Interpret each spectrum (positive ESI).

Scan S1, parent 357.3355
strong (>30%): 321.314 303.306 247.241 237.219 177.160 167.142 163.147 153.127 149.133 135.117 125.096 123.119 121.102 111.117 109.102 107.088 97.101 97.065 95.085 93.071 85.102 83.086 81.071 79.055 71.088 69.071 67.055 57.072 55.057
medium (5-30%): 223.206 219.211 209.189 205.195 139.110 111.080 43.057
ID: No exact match. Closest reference: Methyl 12-hydroxyoctadecanoate, CCCCCCC(O)CCCCCCCCCCC(=O)OC ([M+H]+ 315.2894), shifted by +42.0470 (+C3H6). That gives C22H44O3 ([M+H]+). Reads as C3H6 more (longer chain). The formula is firmer than the structure. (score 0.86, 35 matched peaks). Observed at 542 s.
Peaks: 67.055 = C5H7+ | 69.071 = C5H9+ | 79.055 = C6H7+ | 81.071 = C6H9+ | 83.086 = C6H11+ | 85.102 = C6H13+ | 95.085 = C7H11+ | 97.065 = C6H9O+ | 97.101 = C7H13+ | 109.102 = C8H13+ | 111.080 = C7H11O+ | 111.117 = C8H15+ | 121.102 = C9H13+ | 125.096 = C8H13O+ | 135.117 = C10H15+ | 149.133 = C11H17+ | 153.127 = C10H17O+

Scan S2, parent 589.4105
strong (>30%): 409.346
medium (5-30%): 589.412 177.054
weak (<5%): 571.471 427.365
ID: Composition C35H57O7+; not identified further. Another ion of the same compound would help confirm this. Observed at 548 s.
Peaks: 177.054 = C10H9O3+ | 409.346 = C29H45O+ | 589.412 = C35H57O7+ precursor

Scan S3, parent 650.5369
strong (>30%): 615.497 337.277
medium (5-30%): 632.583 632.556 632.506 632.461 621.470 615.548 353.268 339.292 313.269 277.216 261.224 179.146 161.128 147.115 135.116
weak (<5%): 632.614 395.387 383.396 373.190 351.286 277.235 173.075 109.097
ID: Composition C39H72NO6+; not identified further. Class: Glycerolipids. Observed at 610 s.
Peaks: 135.116 = C10H15+ | 277.216 = C18H29O2+ | 337.277 = C24H35N+• | 339.292 = C21H39O3+ | 353.268 = C21H37O4+ | 395.387 = C26H51O2+ | 615.497 = C39H67O5+ (H2O + NH3 lost)

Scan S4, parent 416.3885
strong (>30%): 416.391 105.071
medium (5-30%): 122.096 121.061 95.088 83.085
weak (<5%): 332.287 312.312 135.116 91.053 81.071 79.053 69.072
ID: Likely formula C28H49NO ([M+H]+, ion C28H50NO+). Class: Fatty Acyls. Observed at 613 s.
Possible structures for C28H49NO [M+H]+ (probability): 0.17 CCCCCCCCCCCCCCCCCCCC(=O)NCCc1ccccc1 (in silico) | 0.83 not listed
Peaks: 81.071 = C6H9+ | 83.085 = C6H11+ | 105.071 = C8H9+ | 122.096 = C8H12N+ | 135.116 = C10H15+ | 416.391 = C28H50NO+ precursor

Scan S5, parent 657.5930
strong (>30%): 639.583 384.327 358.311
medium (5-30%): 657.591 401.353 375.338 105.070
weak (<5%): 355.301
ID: Best ion formula, uncertain: C42H77N2O3+. Class: Fatty Acyls. Observed at 606 s.
Peaks: 105.070 = C8H9+ | 355.301 = C25H39O+ | 358.311 = C24H40NO+ | 375.338 = C24H43N2O+ | 384.327 = C26H42NO+ | 401.353 = C26H45N2O+ | 639.583 = C42H75N2O2+ (H2O lost) | 657.591 = C42H77N2O3+ precursor

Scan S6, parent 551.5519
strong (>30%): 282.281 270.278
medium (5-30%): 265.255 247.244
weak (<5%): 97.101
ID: Composition C35H71N2O2+; not identified further. Observed at 543 s.
Peaks: 265.255 = C18H33O+ | 270.278 = C17H36NO+ | 282.281 = C18H36NO+

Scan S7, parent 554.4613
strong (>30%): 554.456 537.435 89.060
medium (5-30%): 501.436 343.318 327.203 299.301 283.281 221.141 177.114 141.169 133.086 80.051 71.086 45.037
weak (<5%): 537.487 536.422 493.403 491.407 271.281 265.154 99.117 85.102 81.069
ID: Likely formula C29H60O8 ([M+NH4]+, ion C29H64NO8+). Class: Organooxygen compounds. Observed at 542 s.
Possible structures for C29H60O8 [M+NH4]+ (probability): 0.51 CCCCCCCCCCCCCCCOCCOCCOCCOCCOCCOCCOCCO | 0.05 CC(C)CCCC(C)CCCC(C)CCOCCOCCOCCOCCOCCOCCOCCO | 0.44 not listed
Peaks: 71.086 = C5H11+ | 85.102 = C6H13+ | 99.117 = C7H15+ | 327.203 = C14H31O8+ | 537.435 = C29H61O8+ (NH3 lost)

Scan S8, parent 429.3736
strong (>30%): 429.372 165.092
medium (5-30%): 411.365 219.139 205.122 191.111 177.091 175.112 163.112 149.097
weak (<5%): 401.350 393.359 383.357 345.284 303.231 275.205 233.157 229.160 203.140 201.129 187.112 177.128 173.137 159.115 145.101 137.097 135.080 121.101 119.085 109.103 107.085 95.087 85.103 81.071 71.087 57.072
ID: Composition C29H49O2+; not identified further. Class: Prenol lipids. Observed at 604 s.
Peaks: 71.087 = C5H11+ | 107.085 = C8H11+ | 121.101 = C9H13+ | 137.097 = C9H13O+ | 145.101 = C11H13+ | 149.097 = C10H13O+ | 163.112 = C11H15O+ | 165.092 = C10H13O2+ | 175.112 = C12H15O+ | 177.091 = C11H13O2+ | 177.128 = C12H17O+ | 187.112 = C13H15O+ | 205.122 = C13H17O2+ | 219.139 = C14H19O2+ | 303.231 = C20H31O2+ | 411.365 = C29H47O+ (H2O lost) | 429.372 = C29H49O2+ precursor

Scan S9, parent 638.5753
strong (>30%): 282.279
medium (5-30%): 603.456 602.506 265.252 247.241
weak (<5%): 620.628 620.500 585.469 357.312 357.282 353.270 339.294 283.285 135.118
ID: Composition C39H76NO5+; not identified further. Class: Glycerolipids. Observed at 539 s.
Peaks: 247.241 = C18H31+ | 265.252 = C18H33O+ | 282.279 = C18H36NO+

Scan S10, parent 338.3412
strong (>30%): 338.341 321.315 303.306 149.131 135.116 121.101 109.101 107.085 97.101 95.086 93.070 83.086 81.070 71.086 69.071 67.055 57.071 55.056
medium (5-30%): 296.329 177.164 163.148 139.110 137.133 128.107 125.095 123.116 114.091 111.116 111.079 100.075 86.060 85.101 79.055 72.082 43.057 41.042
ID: Composition C22H44NO+; not identified further. Class: Fatty Acyls. Observed at 586 s.
Peaks: 69.071 = C5H9+ | 71.086 = C5H11+ | 72.082 = C4H10N+ | 79.055 = C6H7+ | 81.070 = C6H9+ | 83.086 = C6H11+ | 85.101 = C6H13+ | 86.060 = C4H8NO+ | 93.070 = C7H9+ | 95.086 = C7H11+ | 97.101 = C7H13+ | 100.075 = C5H10NO+ | 107.085 = C8H11+ | 109.101 = C8H13+ | 111.079 = C7H11O+ | 111.116 = C8H15+ | 114.091 = C6H12NO+ | 121.101 = C9H13+ | 123.116 = C9H15+ | 125.095 = C8H13O+ | 128.107 = C7H14NO+ | 135.116 = C10H15+ | 137.133 = C10H17+ | 163.148 = C12H19+ | 177.164 = C13H21+ | 303.306 = C22H39+ (H2O + NH3 lost) | 321.315 = C22H41O+ (NH3 lost) | 338.341 = C22H44NO+ precursor

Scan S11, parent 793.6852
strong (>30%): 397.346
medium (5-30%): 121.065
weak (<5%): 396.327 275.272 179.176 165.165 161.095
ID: Composition C56H89O2+; not identified further. Observed at 611 s.
Peaks: 121.065 = C8H9O+ | 397.346 = C28H45O+

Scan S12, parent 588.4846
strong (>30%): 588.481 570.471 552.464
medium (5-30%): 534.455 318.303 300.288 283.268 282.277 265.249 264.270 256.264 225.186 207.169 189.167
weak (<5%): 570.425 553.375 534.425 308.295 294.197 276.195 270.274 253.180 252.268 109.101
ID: Likely formula C33H65NO7 ([M+H]+, ion C33H66NO7+). Observed at 539 s.
Peaks: 109.101 = C8H13+ | 225.186 = C14H25O2+ | 253.180 = C15H25O3+ | 256.264 = C16H34NO+ | 264.270 = C18H34N+ | 276.195 = C17H26NO2+ | 534.455 = C33H60NO4+ (3 H2O lost) | 552.464 = C33H62NO5+ (2 H2O lost) | 570.471 = C33H64NO6+ (H2O lost) | 588.481 = C33H66NO7+ precursor

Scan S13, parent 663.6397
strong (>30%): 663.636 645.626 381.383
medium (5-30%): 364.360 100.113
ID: Best ion formula, uncertain: C42H83N2O3+. Class: Fatty Acyls. Observed at 609 s.
Peaks: 100.113 = C6H14N+ | 364.360 = C24H46NO+ | 381.383 = C24H49N2O+ | 645.626 = C42H81N2O2+ (H2O lost) | 663.636 = C42H83N2O3+ precursor

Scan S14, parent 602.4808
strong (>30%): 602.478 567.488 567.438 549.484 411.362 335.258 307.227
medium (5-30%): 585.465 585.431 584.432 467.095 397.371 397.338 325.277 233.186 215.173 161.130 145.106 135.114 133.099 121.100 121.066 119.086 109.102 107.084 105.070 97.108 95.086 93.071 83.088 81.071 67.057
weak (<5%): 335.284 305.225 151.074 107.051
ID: Level 3: DG 16:3_18:3 | C37H60O5 | [M+NH4]+. Observed at 605 s.
Peaks: 81.071 = C6H9+ | 95.086 = C7H11+ | 105.070 = C8H9+ | 109.102 = C8H13+ | 119.086 = C9H11+ | 307.227 = C19H31O3+ | 335.258 = C21H35O3+ | 411.362 = C29H47O+ | 602.478 = C37H64NO5+ precursor

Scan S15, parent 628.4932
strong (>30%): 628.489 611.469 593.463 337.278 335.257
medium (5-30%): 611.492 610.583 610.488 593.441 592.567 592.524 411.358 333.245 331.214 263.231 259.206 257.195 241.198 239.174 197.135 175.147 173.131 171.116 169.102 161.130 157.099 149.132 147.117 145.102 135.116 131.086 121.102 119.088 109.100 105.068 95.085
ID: Composition C39H66NO5+; not identified further. Class: Glycerolipids. Observed at 609 s.
Peaks: 95.085 = C7H11+ | 121.102 = C9H13+ | 131.086 = C10H11+ | 145.102 = C11H13+ | 147.117 = C11H15+ | 149.132 = C11H17+ | 169.102 = C13H13+ | 171.116 = C13H15+ | 259.206 = C18H27O+ | 333.245 = C21H33O3+ | 335.257 = C21H35O3+ | 337.278 = C24H35N+• | 610.488 = C39H64NO4+ (H2O lost) | 611.469 = C39H63O5+ (NH3 lost) | 628.489 = C39H66NO5+ precursor

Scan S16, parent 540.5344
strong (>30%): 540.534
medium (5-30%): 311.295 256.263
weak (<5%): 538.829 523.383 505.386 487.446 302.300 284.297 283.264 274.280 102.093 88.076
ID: Composition C34H70NO3+; not identified further. Observed at 553 s.
Peaks: 88.076 = C4H10NO+ | 256.263 = C16H34NO+ | 283.264 = C18H35O2+ | 311.295 = C20H39O2+ | 540.534 = C34H70NO3+ precursor

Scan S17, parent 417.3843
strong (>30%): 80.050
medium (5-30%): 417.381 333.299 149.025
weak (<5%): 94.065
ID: Composition C27H49N2O+; not identified further. Observed at 589 s.
Peaks: 80.050 = C5H6N+ | 417.381 = C27H49N2O+ precursor

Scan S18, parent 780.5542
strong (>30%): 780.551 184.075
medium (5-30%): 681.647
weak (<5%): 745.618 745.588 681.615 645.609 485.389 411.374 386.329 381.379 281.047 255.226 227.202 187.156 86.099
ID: Lipid: PC 36:5 (C44H78NO8P, [M+H]+). Observed at 607 s.
Peaks: 184.075 = C12H10NO+ | 227.202 = C14H27O2+ | 386.329 = C22H44NO4+ | 645.609 = C42H79NO3+• | 780.551 = C44H79NO8P+ precursor

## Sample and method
Source given for the study: unidentified soil organisms
Acquired on: TripleTOF 5600
Material: soil
Method: positive mode, TripleTOF 5600
Title: Nitrogen deposition soil samples
MassIVE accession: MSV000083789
